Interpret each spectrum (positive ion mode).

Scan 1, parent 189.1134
66.0340 1 C4H4N+ loss of C6H9N3
104.0496 1 C7H6N+ loss of C3H7N3
107.0604 13 C6H7N2+ loss of C4H6N2
108.0556 1 C5H6N3+ loss of C5H7N
122.9401 1
139.9423 1
148.0868 15 C8H10N3+ loss of C2H3N
149.0714 1
149.0818 1 C7H9N4+ loss of C3H4
156.9700 1
162.1025 1 C9H12N3+ loss of HCN
172.0868 8 C10H10N3+ loss of NH3
173.0820 1 C9H9N4+ loss of CH4
189.1135 100 precursor
-> Ion formula C10H13N4+; adduct and structure open. Eluted at 710 s.

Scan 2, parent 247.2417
67.0545 19 C5H7+ loss of C13H24
69.0702 15 C5H9+ loss of C13H22
81.0700 40 C6H9+ loss of C12H22
93.0698 37 C7H9+ loss of C11H22
95.0854 34 C7H11+ loss of C11H20
107.0854 43 C8H11+ loss of C10H20
109.1010 24 C8H13+ loss of C10H18
121.1010 51 C9H13+ loss of C9H18
124.0867 20
135.1166 44 C10H15+ loss of C8H16
149.1324 39 C11H17+ loss of C7H14
163.1481 24 C12H19+ loss of C6H12
177.1636 15 C13H21+ loss of C5H10
247.2418 100 precursor
-> Ion formula C18H31+; adduct and structure open. Eluted at 504 s.

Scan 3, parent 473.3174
57.0704 6 C4H9+
249.0677 23 C13H14O3P+
305.1297 41 C17H22O3P+ loss of C12H24
361.1929 100 C21H30O3P+ loss of C8H16
362.1963 13
417.2534 28
473.3180 4 precursor
-> Ion C29H46O3P+, likely [M+H]+ of C29H45O3P; structure open. Likely class: Benzene and substituted derivatives. Eluted at 542 s.
Chance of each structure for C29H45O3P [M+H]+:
  CC(C)(C)c1ccc(OP(C)(=O)Oc2ccc(C(C)(C)C)cc2C(C)(C)C)c(C(C)(C)C)c1, p=0.25
  bis(2,4-ditert-butylphenyl) methyl phosphite, COP(Oc1ccc(C(C)(C)C)cc1C(C)(C)C)Oc1ccc(C(C)(C)C)cc1C(C)(C)C, p=0.14
  Cc1cc(C(C)(C)C)c(OP(O)Oc2ccc(C(C)(C)C)cc2C(C)(C)C)c(C(C)(C)C)c1, p=0.11
  something else, p=0.50

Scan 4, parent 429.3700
57.0702 13 C4H9+
71.0858 7 C5H11+
85.1013 7 C6H13+
152.8408 6
163.1118 21 C11H15O+
165.0910 100 C10H13O2+
177.0908 8 C11H13O2+
191.1066 8 C12H15O2+
374.8936 6
405.1247 7
429.3711 11 precursor
-> Ion formula C29H49O2+; adduct and structure open. Likely class: Prenol lipids. Eluted at 602 s.
Chance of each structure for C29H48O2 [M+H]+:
  Cc1c(C)c2c(c(C)c1O)CCC(C)(C=CCC(C)CCCC(C)CCCC(C)C)O2, p=0.26
  something else, p=0.74

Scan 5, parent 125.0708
59.0608 2 C2H7N2+ loss of C4H2O
83.0604 2 C4H7N2+ loss of C2H2O
84.0445 41 C4H6NO+ loss of C2H3N
102.9481 2
116.9718 2
125.0710 100 precursor
-> Ion formula C6H9N2O+; adduct and structure open. Eluted at 706 s.

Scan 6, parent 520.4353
57.0704 22 C4H9+
71.0857 4
85.1014 3
107.0488 4 C7H7O+
135.0439 11 C8H7O2+
149.0600 20 C9H9O2+
152.9004 3
163.1127 4
177.0546 100 C10H9O3+
195.0662 9
205.1235 4
233.1173 5 C14H17O3+
-> Ion C32H58NO4+, likely [M+NH4]+ of C32H54O4; structure open. Eluted at 601 s.

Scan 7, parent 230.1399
52.8932 6
55.9516 5
93.9713 6
95.0862 7 C7H11+ loss of C5H5N5
148.0865 15 C8H10N3+ loss of C4H6N2
230.1401 100 precursor
-> Ion formula C12H16N5+; adduct and structure open. Another ion of the same compound would help confirm this. Eluted at 510 s.

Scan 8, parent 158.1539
57.0704 12 C4H9+ loss of C5H11NO
61.9855 2
66.0483 2
102.0913 40 C5H12NO+ loss of C4H8
117.9594 9
158.1539 100 precursor
-> Ion C9H20NO+, likely [M+H]+ of C9H19NO; structure open. Eluted at 705 s.
Chance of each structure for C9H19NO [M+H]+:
  N,N-dibutylformamide, CCCCN(C=O)CCCC, p=0.35
  N-tert-butyl-2,2-dimethylpropanamide, CC(C)(C)NC(=O)C(C)(C)C, p=0.08
  something else, p=0.57

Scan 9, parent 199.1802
72.0447 5 C3H6NO+ loss of C8H17N
74.0966 100 C4H12N+ loss of C7H11NO
89.9613 4
91.0542 21 C7H7+ loss of C4H16N2O
92.1105 4
100.0756 31 C5H10NO+ loss of C6H13N
115.9634 10
117.9595 38
135.1578 6
135.9701 7
158.1540 11 C9H20NO+ loss of C2H3N
189.0464 4
199.1809 20 precursor
-> Ion C11H23N2O+, likely [M+H]+ of C11H22N2O; structure open. Likely class: Organic carbonic acids and derivatives. Eluted at 561 s.
Chance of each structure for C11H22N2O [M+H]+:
  3-cyclohexyl-1,1-diethylurea, CCN(CC)C(=O)NC1CCCCC1, p=0.38
  something else, p=0.62

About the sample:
Species: Rattus
Mass spectrometer: Q Exactive
Preparation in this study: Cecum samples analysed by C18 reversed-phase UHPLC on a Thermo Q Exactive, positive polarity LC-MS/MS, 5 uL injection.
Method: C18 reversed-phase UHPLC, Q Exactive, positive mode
Material: cecum
Study: SEED - Rat Cecum
Tags: SEED, CMI, rat, cecum
MassIVE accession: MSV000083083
